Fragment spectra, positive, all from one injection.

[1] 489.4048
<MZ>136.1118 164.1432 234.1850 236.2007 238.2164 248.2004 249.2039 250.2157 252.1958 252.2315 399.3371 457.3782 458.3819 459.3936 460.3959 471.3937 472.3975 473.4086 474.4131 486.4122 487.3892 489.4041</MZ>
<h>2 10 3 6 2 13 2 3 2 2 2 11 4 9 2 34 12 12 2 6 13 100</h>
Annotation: Ion C30H53N2O3+, likely [M+H]+ of C30H52N2O3; structure open. RT 5.1 min.
Peak assignments: 489.4041 precursor; 471.3937 C30H51N2O2+ (H2O lost); 459.3936 C29H51N2O2+ (CH2O lost); 457.3782 C29H49N2O2+ (CH4O lost); 399.3371 C26H43N2O+ (C4H10O2 lost); 252.2315 C16H30NO+; 252.1958 C15H26NO2+; 250.2157 C16H28NO+; 248.2004 C16H26NO+; 238.2164 C15H28NO+; 236.2007 C15H26NO+; 234.1850 C15H24NO+; 164.1432 C11H18N+; 136.1118 C9H14N+

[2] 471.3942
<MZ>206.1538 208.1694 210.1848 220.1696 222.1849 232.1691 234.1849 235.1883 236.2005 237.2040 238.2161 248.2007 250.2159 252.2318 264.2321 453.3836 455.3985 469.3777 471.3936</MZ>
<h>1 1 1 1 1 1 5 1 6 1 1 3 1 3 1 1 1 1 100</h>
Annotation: The ion is C30H51N2O2+. Likely class: Quinolizidines. RT 5.2 min.
Peak assignments: 471.3936 precursor; 453.3836 C30H49N2O+ (H2O lost); 264.2321 C17H30NO+; 252.2318 C16H30NO+; 250.2159 C16H28NO+; 248.2007 C16H26NO+; 238.2161 C15H28NO+; 236.2005 C15H26NO+; 234.1849 C15H24NO+; 232.1691 C15H22NO+; 222.1849 C14H24NO+; 220.1696 C14H22NO+; 210.1848 C13H24NO+; 208.1694 C13H22NO+; 206.1538 C13H20NO+

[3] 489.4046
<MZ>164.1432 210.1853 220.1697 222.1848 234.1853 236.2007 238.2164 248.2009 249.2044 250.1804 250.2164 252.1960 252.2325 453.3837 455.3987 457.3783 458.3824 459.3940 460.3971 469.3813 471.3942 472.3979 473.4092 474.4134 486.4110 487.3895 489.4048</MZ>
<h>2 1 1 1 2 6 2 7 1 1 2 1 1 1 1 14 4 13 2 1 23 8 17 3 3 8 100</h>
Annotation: Ion C30H53N2O3+, likely [M+H]+ of C30H52N2O3; structure open. RT 5.1 min.
Peak assignments: 489.4048 precursor; 471.3942 C30H51N2O2+ (H2O lost); 459.3940 C29H51N2O2+ (CH2O lost); 457.3783 C29H49N2O2+ (CH4O lost); 453.3837 C30H49N2O+ (2 H2O lost); 252.2325 C16H30NO+; 252.1960 C15H26NO2+; 250.2164 C16H28NO+; 250.1804 C15H24NO2+; 248.2009 C16H26NO+; 238.2164 C15H28NO+; 236.2007 C15H26NO+; 234.1853 C15H24NO+; 222.1848 C14H24NO+; 220.1697 C14H22NO+; 210.1853 C13H24NO+; 164.1432 C11H18N+

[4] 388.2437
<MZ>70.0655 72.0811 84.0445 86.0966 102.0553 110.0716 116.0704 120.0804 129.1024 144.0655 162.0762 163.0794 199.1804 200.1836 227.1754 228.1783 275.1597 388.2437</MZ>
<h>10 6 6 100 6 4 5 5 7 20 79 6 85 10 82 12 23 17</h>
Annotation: Ion C18H34N3O6+, likely [M+H]+ of C18H33N3O6; structure open. RT 4.4 min.
Peak assignments: 388.2437 precursor; 275.1597 C12H23N2O5+; 227.1754 C12H23N2O2+; 199.1804 C11H23N2O+; 162.0762 C6H12NO4+; 144.0655 C6H10NO3+; 129.1024 C6H13N2O+; 120.0804 C8H10N+; 116.0704 C5H10NO2+; 110.0716 C5H8N3+; 102.0553 C4H8NO2+; 86.0966 C5H12N+; 84.0445 C4H6NO+; 72.0811 C4H10N+; 70.0655 C4H8N+

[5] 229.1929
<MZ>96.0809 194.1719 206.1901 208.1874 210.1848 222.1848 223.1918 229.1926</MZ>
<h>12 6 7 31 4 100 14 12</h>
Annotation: No annotation. RT 5.1 min.

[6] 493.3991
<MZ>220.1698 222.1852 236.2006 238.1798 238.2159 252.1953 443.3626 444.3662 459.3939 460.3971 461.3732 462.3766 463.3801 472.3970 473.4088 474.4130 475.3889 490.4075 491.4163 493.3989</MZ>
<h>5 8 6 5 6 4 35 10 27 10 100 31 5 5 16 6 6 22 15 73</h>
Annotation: Ion C29H53N2O4+, likely [M+H]+ of C29H52N2O4; structure open. RT 5.2 min.
Peak assignments: 493.3989 precursor; 475.3889 C29H51N2O3+ (H2O lost); 461.3732 C28H49N2O3+ (CH4O lost); 443.3626 C28H47N2O2+ (CH6O2 lost); 252.1953 C15H26NO2+; 238.2159 C15H28NO+; 238.1798 C14H24NO2+; 236.2006 C15H26NO+; 222.1852 C14H24NO+; 220.1698 C14H22NO+

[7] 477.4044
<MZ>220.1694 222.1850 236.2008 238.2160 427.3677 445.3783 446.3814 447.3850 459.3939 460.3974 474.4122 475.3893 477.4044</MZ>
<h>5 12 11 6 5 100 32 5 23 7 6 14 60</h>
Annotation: Ion C29H53N2O3+, likely [M+H]+ of C29H52N2O3; structure open. RT 5.1 min.
Peak assignments: 477.4044 precursor; 459.3939 C29H51N2O2+ (H2O lost); 445.3783 C28H49N2O2+ (CH4O lost); 427.3677 C28H47N2O+ (CH6O2 lost); 238.2160 C15H28NO+; 236.2008 C15H26NO+; 222.1850 C14H24NO+; 220.1694 C14H22NO+

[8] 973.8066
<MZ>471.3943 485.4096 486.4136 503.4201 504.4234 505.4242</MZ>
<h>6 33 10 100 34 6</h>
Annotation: Unassigned. RT 4.9 min.

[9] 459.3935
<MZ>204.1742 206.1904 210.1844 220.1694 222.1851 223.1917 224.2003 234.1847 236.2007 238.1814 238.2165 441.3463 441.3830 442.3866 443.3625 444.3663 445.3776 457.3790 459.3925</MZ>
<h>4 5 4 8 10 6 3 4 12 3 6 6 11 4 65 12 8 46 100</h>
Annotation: The ion is C29H51N2O2+. RT 5.0 min.
Peak assignments: 459.3925 precursor; 445.3776 C28H49N2O2+ (CH2 lost); 443.3625 C28H47N2O2+ (CH4 lost); 441.3830 C29H49N2O+ (H2O lost); 238.2165 C15H28NO+; 238.1814 C14H24NO2+; 236.2007 C15H26NO+; 234.1847 C15H24NO+; 224.2003 C14H26NO+; 222.1851 C14H24NO+; 220.1694 C14H22NO+; 210.1844 C13H24NO+; 206.1904 C14H24N+; 204.1742 C14H22N+

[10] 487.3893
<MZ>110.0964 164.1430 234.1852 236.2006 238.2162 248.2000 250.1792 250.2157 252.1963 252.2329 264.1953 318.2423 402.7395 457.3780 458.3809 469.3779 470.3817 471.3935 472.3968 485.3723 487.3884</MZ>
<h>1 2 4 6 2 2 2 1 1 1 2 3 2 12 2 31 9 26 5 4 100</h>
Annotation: Ion C30H51N2O3+, likely [M+H]+ of C30H50N2O3; structure open. RT 4.7 min.
Peak assignments: 487.3884 precursor; 469.3779 C30H49N2O2+ (H2O lost); 457.3780 C29H49N2O2+ (CH2O lost); 318.2423 C20H32NO2+; 264.1953 C16H26NO2+; 252.2329 C16H30NO+; 252.1963 C15H26NO2+; 250.2157 C16H28NO+; 250.1792 C15H24NO2+; 248.2000 C16H26NO+; 238.2162 C15H28NO+; 236.2006 C15H26NO+; 234.1852 C15H24NO+; 164.1430 C11H18N+; 110.0964 C7H12N+

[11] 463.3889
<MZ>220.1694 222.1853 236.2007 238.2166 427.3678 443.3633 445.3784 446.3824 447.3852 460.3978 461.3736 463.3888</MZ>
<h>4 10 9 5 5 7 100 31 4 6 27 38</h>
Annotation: Ion C28H51N2O3+, likely [M+H]+ of C28H50N2O3; structure open. Likely class: Piperidines. RT 4.8 min.
Possible structures for C28H50N2O3 [M+H]+ (probability): xestospongin B, OC12CCCCCCC3CCN4CCCC(CCCCCCC5CCN(CCC1)C2O5)C4O3: 16%; something else: 84%
Peak assignments: 463.3888 precursor; 445.3784 C28H49N2O2+ (H2O lost); 427.3678 C28H47N2O+ (2 H2O lost); 238.2166 C15H28NO+; 236.2007 C15H26NO+; 222.1853 C14H24NO+; 220.1694 C14H22NO+

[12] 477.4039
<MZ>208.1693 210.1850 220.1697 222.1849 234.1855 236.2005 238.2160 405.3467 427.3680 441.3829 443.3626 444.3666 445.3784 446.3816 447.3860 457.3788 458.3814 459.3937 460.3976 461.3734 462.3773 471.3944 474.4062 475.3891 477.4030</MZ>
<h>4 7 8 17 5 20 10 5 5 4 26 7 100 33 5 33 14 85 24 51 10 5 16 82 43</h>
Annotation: The ion is C29H53N2O3+. RT 5.0 min.
Peak assignments: 477.4030 precursor; 461.3734 C28H49N2O3+ (CH4 lost); 459.3937 C29H51N2O2+ (H2O lost); 445.3784 C28H49N2O2+ (CH4O lost); 443.3626 C28H47N2O2+ (CH6O lost); 441.3829 C29H49N2O+ (2 H2O lost); 427.3680 C28H47N2O+ (CH6O2 lost); 405.3467 C25H45N2O2+ (C4H8O lost); 238.2160 C15H28NO+; 236.2005 C15H26NO+; 234.1855 C15H24NO+; 222.1849 C14H24NO+; 220.1697 C14H22NO+; 210.1850 C13H24NO+; 208.1693 C13H22NO+

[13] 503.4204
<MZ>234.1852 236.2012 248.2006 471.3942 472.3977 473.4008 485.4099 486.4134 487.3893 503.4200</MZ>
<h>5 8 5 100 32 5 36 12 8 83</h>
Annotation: Ion C31H55N2O3+, likely [M+H]+ of C31H54N2O3; structure open. RT 4.6 min.
Peak assignments: 503.4200 precursor; 487.3893 C30H51N2O3+ (CH4 lost); 485.4099 C31H53N2O2+ (H2O lost); 471.3942 C30H51N2O2+ (CH4O lost); 248.2006 C16H26NO+; 236.2012 C15H26NO+; 234.1852 C15H24NO+

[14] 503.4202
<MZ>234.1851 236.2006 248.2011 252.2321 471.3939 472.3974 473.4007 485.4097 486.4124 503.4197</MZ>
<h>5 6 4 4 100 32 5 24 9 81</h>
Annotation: Ion C31H55N2O3+, likely [M+H]+ of C31H54N2O3; structure open. RT 4.6 min.
Peak assignments: 503.4197 precursor; 485.4097 C31H53N2O2+ (H2O lost); 471.3939 C30H51N2O2+ (CH4O lost); 252.2321 C16H30NO+; 248.2011 C16H26NO+; 236.2006 C15H26NO+; 234.1851 C15H24NO+

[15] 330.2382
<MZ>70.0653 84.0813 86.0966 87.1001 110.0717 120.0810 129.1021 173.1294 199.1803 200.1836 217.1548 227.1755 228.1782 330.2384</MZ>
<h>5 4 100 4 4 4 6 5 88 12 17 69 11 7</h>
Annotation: Ion C16H32N3O4+, likely [M+H]+ of C16H31N3O4; structure open. RT 4.4 min.
Peak assignments: 330.2384 precursor; 227.1755 C12H23N2O2+; 217.1548 C10H21N2O3+; 199.1803 C11H23N2O+; 173.1294 C8H17N2O2+; 129.1021 C6H13N2O+; 120.0810 C8H10N+; 110.0717 C5H8N3+; 86.0966 C5H12N+; 84.0813 C5H10N+; 70.0653 C4H8N+

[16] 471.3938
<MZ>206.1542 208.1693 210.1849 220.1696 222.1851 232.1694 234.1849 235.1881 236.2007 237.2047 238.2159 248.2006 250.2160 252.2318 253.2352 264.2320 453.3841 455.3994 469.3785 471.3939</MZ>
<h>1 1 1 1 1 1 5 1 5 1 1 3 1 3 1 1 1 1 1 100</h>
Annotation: The ion is C30H51N2O2+. Likely class: Quinolizidines. RT 5.2 min.
Peak assignments: 471.3939 precursor; 453.3841 C30H49N2O+ (H2O lost); 264.2320 C17H30NO+; 252.2318 C16H30NO+; 250.2160 C16H28NO+; 248.2006 C16H26NO+; 238.2159 C15H28NO+; 236.2007 C15H26NO+; 234.1849 C15H24NO+; 232.1694 C15H22NO+; 222.1851 C14H24NO+; 220.1696 C14H22NO+; 210.1849 C13H24NO+; 208.1693 C13H22NO+; 206.1542 C13H20NO+

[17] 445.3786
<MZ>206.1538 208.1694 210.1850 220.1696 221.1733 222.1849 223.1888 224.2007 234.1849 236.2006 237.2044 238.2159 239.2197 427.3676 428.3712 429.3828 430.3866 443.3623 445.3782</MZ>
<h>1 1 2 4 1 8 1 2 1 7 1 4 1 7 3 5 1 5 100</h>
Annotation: The ion is C28H49N2O2+. RT 4.9 min.
Peak assignments: 445.3782 precursor; 427.3676 C28H47N2O+ (H2O lost); 238.2159 C15H28NO+; 236.2006 C15H26NO+; 234.1849 C15H24NO+; 224.2007 C14H26NO+; 222.1849 C14H24NO+; 220.1696 C14H22NO+; 210.1850 C13H24NO+; 208.1694 C13H22NO+; 206.1538 C13H20NO+

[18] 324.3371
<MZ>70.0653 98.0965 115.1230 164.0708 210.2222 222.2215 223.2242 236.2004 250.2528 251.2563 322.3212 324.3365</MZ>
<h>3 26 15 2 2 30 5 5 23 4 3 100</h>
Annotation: Ion C20H42N3+, likely [M+H]+ of C20H41N3; structure open. RT 4.7 min.
Possible structures for C20H41N3 [M+H]+ (probability): NCCCNCCCN1CCCCC=CCCCCCCCC1: 43%; something else: 57%
Peak assignments: 324.3365 precursor; 250.2528 C17H32N+ (C3H10N2 lost); 222.2215 C15H28N+; 210.2222 C14H28N+; 115.1230 C6H15N2+; 98.0965 C6H12N+; 70.0653 C4H8N+

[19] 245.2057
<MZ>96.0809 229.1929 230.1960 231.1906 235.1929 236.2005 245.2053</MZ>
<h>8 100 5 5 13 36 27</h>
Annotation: Unknown. RT 4.5 min.

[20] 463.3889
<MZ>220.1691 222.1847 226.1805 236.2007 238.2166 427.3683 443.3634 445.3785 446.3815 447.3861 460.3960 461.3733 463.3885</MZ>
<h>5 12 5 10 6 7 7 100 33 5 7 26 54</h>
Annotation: Ion C28H51N2O3+, likely [M+H]+ of C28H50N2O3; structure open. RT 4.8 min.
Possible structures for C28H50N2O3 [M+H]+ (probability): xestospongin B, OC12CCCCCCC3CCN4CCCC(CCCCCCC5CCN(CCC1)C2O5)C4O3: 16%; something else: 84%
Peak assignments: 463.3885 precursor; 445.3785 C28H49N2O2+ (H2O lost); 427.3683 C28H47N2O+ (2 H2O lost); 238.2166 C15H28NO+; 236.2007 C15H26NO+; 226.1805 C13H24NO2+; 222.1847 C14H24NO+; 220.1691 C14H22NO+

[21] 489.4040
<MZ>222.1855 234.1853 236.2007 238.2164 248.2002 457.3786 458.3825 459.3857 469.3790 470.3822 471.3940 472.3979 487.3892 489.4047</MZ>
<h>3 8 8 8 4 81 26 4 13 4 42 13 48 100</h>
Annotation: Ion C30H53N2O3+, likely [M+H]+ of C30H52N2O3; structure open. RT 4.5 min.
Peak assignments: 489.4047 precursor; 471.3940 C30H51N2O2+ (H2O lost); 457.3786 C29H49N2O2+ (CH4O lost); 248.2002 C16H26NO+; 238.2164 C15H28NO+; 236.2007 C15H26NO+; 234.1853 C15H24NO+; 222.1855 C14H24NO+

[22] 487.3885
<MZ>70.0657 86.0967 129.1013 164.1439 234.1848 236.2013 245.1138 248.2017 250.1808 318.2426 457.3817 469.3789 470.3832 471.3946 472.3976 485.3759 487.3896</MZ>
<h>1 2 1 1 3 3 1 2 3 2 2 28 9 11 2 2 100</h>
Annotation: Ion C30H51N2O3+, likely [M+H]+ of C30H50N2O3; structure open. RT 4.4 min.
Peak assignments: 487.3896 precursor; 469.3789 C30H49N2O2+ (H2O lost); 457.3817 C29H49N2O2+ (CH2O lost); 318.2426 C20H32NO2+; 250.1808 C15H24NO2+; 248.2017 C16H26NO+; 236.2013 C15H26NO+; 234.1848 C15H24NO+; 164.1439 C11H18N+; 129.1013 C6H13N2O+; 86.0967 C5H12N+; 70.0657 C4H8N+

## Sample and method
Species: Xestospongia (sponge)
Study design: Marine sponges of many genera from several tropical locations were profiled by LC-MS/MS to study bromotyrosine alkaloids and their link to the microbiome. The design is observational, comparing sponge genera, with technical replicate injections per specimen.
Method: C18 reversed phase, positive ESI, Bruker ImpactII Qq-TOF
Extract: dichloromethane-methanol (1:1)
Material: frozen sponge tissue
Setting: Solomon Islands
Dataset: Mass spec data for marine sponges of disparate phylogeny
Tags: Marine sponge, Natural products
